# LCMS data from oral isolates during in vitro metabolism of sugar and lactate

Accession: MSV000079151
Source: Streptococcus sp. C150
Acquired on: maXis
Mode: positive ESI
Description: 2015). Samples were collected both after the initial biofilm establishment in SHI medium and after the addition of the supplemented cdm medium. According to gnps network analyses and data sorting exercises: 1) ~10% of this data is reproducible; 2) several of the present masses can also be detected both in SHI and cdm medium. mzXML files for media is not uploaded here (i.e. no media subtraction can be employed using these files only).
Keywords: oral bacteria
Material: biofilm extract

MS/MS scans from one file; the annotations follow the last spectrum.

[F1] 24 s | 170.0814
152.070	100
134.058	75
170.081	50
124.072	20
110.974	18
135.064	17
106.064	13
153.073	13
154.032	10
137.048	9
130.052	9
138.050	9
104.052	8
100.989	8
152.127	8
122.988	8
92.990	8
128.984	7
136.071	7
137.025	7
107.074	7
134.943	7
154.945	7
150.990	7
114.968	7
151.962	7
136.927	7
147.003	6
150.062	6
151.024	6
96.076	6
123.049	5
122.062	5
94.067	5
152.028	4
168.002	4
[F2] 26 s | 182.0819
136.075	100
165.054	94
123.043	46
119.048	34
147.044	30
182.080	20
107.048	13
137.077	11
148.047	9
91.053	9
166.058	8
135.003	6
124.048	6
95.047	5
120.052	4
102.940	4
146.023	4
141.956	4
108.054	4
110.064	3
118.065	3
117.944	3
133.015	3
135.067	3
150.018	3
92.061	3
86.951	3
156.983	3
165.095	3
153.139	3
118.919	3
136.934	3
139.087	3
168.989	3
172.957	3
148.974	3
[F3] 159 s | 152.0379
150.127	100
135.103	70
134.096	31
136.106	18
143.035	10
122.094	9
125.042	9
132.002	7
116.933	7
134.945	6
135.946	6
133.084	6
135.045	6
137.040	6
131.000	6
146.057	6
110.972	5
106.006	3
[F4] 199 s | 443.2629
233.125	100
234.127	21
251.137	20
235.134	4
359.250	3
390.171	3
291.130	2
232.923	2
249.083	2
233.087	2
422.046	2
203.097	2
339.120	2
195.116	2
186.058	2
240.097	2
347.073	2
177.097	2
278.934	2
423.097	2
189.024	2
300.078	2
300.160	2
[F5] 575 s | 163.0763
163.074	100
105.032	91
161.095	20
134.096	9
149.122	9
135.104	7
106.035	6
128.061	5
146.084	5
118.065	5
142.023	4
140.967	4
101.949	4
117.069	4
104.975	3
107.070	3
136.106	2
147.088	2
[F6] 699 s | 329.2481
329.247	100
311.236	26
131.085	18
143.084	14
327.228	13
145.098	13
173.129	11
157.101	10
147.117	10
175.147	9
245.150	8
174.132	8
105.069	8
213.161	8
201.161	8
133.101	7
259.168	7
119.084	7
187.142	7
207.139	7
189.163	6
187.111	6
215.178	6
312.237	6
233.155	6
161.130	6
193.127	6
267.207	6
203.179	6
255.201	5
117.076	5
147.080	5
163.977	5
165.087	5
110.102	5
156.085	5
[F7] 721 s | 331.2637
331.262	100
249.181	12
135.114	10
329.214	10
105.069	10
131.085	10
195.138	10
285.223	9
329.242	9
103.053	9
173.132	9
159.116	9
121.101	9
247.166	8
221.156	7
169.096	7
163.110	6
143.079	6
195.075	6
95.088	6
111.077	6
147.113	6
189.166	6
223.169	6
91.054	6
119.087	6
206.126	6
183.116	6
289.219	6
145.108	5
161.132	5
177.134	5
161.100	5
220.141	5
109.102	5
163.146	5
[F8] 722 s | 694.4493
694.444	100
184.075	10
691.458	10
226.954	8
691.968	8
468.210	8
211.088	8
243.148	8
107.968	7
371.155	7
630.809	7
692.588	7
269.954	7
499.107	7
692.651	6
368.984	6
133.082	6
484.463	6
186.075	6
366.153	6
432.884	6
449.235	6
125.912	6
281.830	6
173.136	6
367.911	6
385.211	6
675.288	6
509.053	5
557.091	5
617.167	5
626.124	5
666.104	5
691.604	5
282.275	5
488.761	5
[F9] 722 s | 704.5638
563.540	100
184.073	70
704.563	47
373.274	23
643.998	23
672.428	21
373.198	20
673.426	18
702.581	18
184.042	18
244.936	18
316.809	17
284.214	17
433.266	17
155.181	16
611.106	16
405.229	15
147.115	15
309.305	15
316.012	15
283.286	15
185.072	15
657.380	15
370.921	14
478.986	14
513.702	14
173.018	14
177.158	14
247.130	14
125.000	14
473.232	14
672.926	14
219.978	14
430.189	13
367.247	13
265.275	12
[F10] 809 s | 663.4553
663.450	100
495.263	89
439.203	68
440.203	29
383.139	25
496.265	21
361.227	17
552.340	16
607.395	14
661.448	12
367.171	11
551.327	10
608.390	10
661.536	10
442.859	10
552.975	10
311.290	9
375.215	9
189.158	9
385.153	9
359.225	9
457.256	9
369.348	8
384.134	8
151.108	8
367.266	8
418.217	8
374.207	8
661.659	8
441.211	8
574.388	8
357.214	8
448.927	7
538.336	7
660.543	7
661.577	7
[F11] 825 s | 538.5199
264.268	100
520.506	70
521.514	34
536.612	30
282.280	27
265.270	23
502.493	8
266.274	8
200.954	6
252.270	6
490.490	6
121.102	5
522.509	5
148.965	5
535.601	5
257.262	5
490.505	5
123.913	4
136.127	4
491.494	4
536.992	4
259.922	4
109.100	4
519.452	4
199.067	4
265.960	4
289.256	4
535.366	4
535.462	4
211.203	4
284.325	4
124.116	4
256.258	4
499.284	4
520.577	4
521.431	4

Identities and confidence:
F1 (170.0814): Ion C8H12NO3+, likely [M+H]+ of C8H11NO3; structure open.
Peaks: 106.064 C7H8N+ loss of CH2O2 + H2O | 134.058 C8H8NO+ loss of 2 H2O | 152.070 C8H10NO2+ loss of H2O | 170.081 C8H12NO3+ precursor
Candidates for C8H11NO3 [M+H]+, with the chance of each: pyridoxine, Cc1ncc(CO)c(CO)c1O 25% | 2,5-bis(hydroxymethyl)-4-methylpyridin-3-ol, Cc1c(CO)cnc(CO)c1O 6% | O=C(O)C1=CCN2CCC(O)C12 3% | something else 66%
F2 (182.0819): Composition C9H12NO3+; not identified further. Class: Carboxylic acids and derivatives. Confidence 1.00.
Peaks: 91.053 C7H7+ loss of C2H5NO3 | 107.048 C7H7O+ loss of C2H5NO2 | 119.048 C8H7O+ loss of CH5NO2 | 123.043 C7H7O2+ loss of C2H5NO | 136.075 C8H10NO+ loss of CH2O2 | 147.044 C9H7O2+ loss of H2O + NH3 | 165.054 C9H9O3+ loss of NH3 | 182.080 C9H12NO3+ precursor
F3 (152.0379): No confident match or formula.
F4 (443.2629): Composition C22H36N4NaO4+; not identified further.
F5 (163.0763): Ion C10H11O2+, likely [M+H]+ of C10H10O2; structure open.
Peaks: 105.032 C7H5O+ loss of C3H6O | 163.074 C10H11O2+ precursor
Candidates for C10H10O2 [M+H]+, with the chance of each: Benzoylacetone, CC(=O)CC(=O)c1ccccc1 38% | 1-(7-methoxycyclohepta-1,3,4,6-tetraen-1-yl)ethanone, COC1=CC=C=CC=C1C(C)=O 21% | Allyl benzoate, C=CCOC(=O)c1ccccc1 9% | something else 32%
F6 (329.2481): Composition C22H33O2+; not identified further. Confidence 1.00.
Peaks: 105.069 C8H9+ | 119.084 C9H11+ | 131.085 C10H11+ loss of C12H22O2 | 133.101 C10H13+ loss of C12H20O2 | 143.084 C11H11+ loss of C11H22O2 | 147.080 C10H11O+ loss of C12H22O | 147.117 C11H15+ loss of C11H18O2 | 157.101 C12H13+ loss of C10H20O2 | 175.147 C13H19+ loss of C9H14O2 | 187.111 C13H15O+ loss of C9H18O | 189.163 C14H21+ loss of C8H12O2 | 201.161 C15H21+ loss of C7H12O2 | 203.179 C15H23+ loss of C7H10O2 | 207.139 C13H19O2+ loss of C9H14 | 215.178 C16H23+ loss of C6H10O2 | 233.155 C15H21O2+ loss of C7H12 | 259.168 C17H23O2+ loss of C5H10 | 267.207 C20H27+ loss of C2H6O2 | 311.236 C22H31O+ loss of H2O | 329.247 C22H33O2+ precursor
F7 (331.2637): Composition C22H35O2+; not identified further.
Peaks: 91.054 C7H7+ | 103.053 C8H7+ | 105.069 C8H9+ | 109.102 C8H13+ | 121.101 C9H13+ | 131.085 C10H11+ | 159.116 C12H15+ loss of C10H20O2 | 161.132 C12H17+ loss of C10H18O2 | 163.110 C11H15O+ loss of C11H20O | 163.146 C12H19+ loss of C10H16O2 | 173.132 C13H17+ loss of C9H18O2 | 195.138 C12H19O2+ loss of C10H16 | 221.156 C14H21O2+ loss of C8H14 | 223.169 C14H23O2+ loss of C8H12 | 247.166 C16H23O2+ loss of C6H12 | 249.181 C16H25O2+ loss of C6H10 | 285.223 C20H29O+ loss of C2H6O | 289.219 C19H29O2+ loss of C3H6 | 331.262 C22H35O2+ precursor
F8 (694.4493): [M+H]+ of PC 30:6, C38H64NO8P (rule-based lipid annotation).
Peaks: 184.075 C12H10NO+ | 186.075 C8H12NO4+ | 385.211 C20H34O5P+ | 468.210 C23H35NO7P+ | 694.444 C38H65NO8P+ precursor
F9 (704.5638): Ion formula probably C39H79NO7P+. Class: Glycerophospholipids.
Peaks: 125.000 C2H6O4P+ | 147.115 C11H15+ | 155.181 C11H23+ | 247.130 C15H19O3+ | 373.274 C24H37O3+ | 433.266 C22H42O6P+ | 563.540 C37H71O3+ loss of C2H8NO4P | 704.563 C39H79NO7P+ precursor
F10 (663.4553): Composition C42H64O4P+; not identified further. Class: Organic phosphoric acids and derivatives.
Peaks: 369.348 C27H45+ | 383.139 C22H24O4P+ | 385.153 C22H26O4P+ | 439.203 C26H32O4P+ | 495.263 C30H40O4P+ loss of C12H24 | 551.327 C34H48O4P+ loss of C8H16 | 607.395 C38H56O4P+ loss of C4H8 | 663.450 C42H64O4P+ precursor
Candidates for C42H63O4P [M+H]+, with the chance of each: Tris(2,4-di-tert-butylphenyl)phosphate, CC(C)(C)c1ccc(OP(=O)(Oc2ccc(C(C)(C)C)cc2C(C)(C)C)Oc2ccc(C(C)(C)C)cc2C(C)(C)C)c(C(C)(C)C)c1 15% | something else 85%
F11 (538.5199): Fragments are those of a ceramide. Mass fits Cer 18:1;O2/16:0, C34H67NO3, as [M+H]+.
Peaks: 121.102 C9H13+ | 252.270 C17H34N+ | 264.268 C18H34N+ | 282.280 C18H36NO+ | 502.493 C34H64NO+ loss of 2 H2O | 520.506 C34H66NO2+ loss of H2O
